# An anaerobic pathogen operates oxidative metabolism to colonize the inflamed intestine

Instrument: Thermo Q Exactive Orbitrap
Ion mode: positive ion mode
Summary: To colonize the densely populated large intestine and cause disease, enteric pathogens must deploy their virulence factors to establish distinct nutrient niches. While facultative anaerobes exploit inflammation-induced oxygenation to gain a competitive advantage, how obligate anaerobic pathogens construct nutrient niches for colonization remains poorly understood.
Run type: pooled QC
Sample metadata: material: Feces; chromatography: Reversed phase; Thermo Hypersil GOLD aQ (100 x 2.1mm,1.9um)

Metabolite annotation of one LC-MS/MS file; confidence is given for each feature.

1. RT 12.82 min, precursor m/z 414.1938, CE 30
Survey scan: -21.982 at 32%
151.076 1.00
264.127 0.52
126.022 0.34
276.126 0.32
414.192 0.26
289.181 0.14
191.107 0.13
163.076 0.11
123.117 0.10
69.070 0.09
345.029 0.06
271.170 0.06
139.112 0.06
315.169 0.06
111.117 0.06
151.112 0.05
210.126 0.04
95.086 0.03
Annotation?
Fragments: 264.127 C11H22NO4S+, 151.076 C9H11O2+, 126.022 C2H8NO3S+. Ion C20H32NO6S+, likely [M+H]+ of C20H31NO6S; structure open. (p = 0.97).
Ranked candidates for C20H31NO6S [M+H]+: 0.21 Cc1c(O)cc2c(c1C)OC(C)(CCCC(C)C(=O)NCCS(=O)(=O)O)CC2 (in silico); 0.79 not listed

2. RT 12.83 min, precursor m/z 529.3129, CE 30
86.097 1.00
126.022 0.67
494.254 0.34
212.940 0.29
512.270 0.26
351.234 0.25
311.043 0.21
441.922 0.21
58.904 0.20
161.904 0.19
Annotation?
No annotation.

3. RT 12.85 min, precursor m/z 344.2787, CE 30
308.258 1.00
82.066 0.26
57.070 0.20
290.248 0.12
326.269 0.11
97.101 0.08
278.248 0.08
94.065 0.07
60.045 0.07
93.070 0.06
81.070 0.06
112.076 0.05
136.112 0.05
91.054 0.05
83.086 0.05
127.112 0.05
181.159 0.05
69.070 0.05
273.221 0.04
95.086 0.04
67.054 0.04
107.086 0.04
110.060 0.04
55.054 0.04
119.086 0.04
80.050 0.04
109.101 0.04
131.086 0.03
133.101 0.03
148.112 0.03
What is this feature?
Main product ions: 308.258 C19H34NO2+, 82.066 C5H8N+. Ion formula C19H38NO4+; adduct and structure open. (p = 0.99)

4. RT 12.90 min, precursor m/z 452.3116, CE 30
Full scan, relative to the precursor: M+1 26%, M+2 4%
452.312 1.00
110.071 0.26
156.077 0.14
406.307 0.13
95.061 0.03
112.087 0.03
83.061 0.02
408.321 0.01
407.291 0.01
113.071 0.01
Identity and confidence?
Ion C24H42N3O5+, likely [M+H]+ of C24H41N3O5; structure open. (p = 0.90).
Ranked candidates for C24H41N3O5 [M+H]+: 0.09 O=C(O)CCCCCCCCCCCCCCCCC(=O)NC(Cc1cnc[nH]1)C(=O)O (in silico); 0.05 O=C(CCCCCCCC1OC1CCCCCCCCO)NC(Cc1cnc[nH]1)C(=O)O (in silico); 0.86 not listed

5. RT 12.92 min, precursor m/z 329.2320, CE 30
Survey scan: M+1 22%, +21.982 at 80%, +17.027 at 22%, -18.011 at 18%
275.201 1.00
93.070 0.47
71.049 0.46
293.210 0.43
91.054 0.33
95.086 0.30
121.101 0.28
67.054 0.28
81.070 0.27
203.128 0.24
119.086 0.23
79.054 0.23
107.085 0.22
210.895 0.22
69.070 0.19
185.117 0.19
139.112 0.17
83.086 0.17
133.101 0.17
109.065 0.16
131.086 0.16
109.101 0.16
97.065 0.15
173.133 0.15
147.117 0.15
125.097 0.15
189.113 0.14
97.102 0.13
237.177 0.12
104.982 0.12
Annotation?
Assigned ions: 275.201 C18H27O2+, 121.101 C9H13+, 95.086 C7H11+, 93.070 C7H9+, 91.054 C7H7+, 71.049 C4H7O+. Ion formula C18H33O5+; adduct and structure open. (p = 1.00)

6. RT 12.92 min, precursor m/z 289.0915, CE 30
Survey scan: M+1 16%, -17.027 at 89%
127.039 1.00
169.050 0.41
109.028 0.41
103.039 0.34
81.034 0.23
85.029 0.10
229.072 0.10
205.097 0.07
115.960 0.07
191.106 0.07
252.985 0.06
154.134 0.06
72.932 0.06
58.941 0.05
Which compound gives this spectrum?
Main product ions: 169.050 C8H9O4+, 127.039 C6H7O3+, 109.028 C6H5O2+. Ion formula C12H17O8+; adduct and structure open. (p = 1.00)

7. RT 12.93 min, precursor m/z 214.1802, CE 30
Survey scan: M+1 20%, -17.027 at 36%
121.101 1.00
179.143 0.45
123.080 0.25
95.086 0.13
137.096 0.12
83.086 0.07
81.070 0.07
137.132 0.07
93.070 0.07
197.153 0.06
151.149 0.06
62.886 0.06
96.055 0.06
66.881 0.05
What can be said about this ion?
Assigned ions: 179.143 C12H19O+, 121.101 C9H13+, 95.086 C7H11+. Ion formula C12H24NO2+; adduct and structure open. (p = 1.00)

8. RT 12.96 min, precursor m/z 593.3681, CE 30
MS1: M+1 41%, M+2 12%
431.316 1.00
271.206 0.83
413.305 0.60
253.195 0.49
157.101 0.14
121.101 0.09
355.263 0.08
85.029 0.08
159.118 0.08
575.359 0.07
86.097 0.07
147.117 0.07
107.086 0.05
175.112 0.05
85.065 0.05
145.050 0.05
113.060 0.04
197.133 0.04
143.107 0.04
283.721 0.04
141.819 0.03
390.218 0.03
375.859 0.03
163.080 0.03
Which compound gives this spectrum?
Assigned ions: 431.316 C27H43O4+, 413.305 C27H41O3+, 271.206 C19H27O+, 253.195 C19H25+, 157.101 C12H13+, 121.101 C9H13+. Ion formula C33H53O9+; adduct and structure open. Likely class: Steroids and steroid derivatives. (p = 1.00)
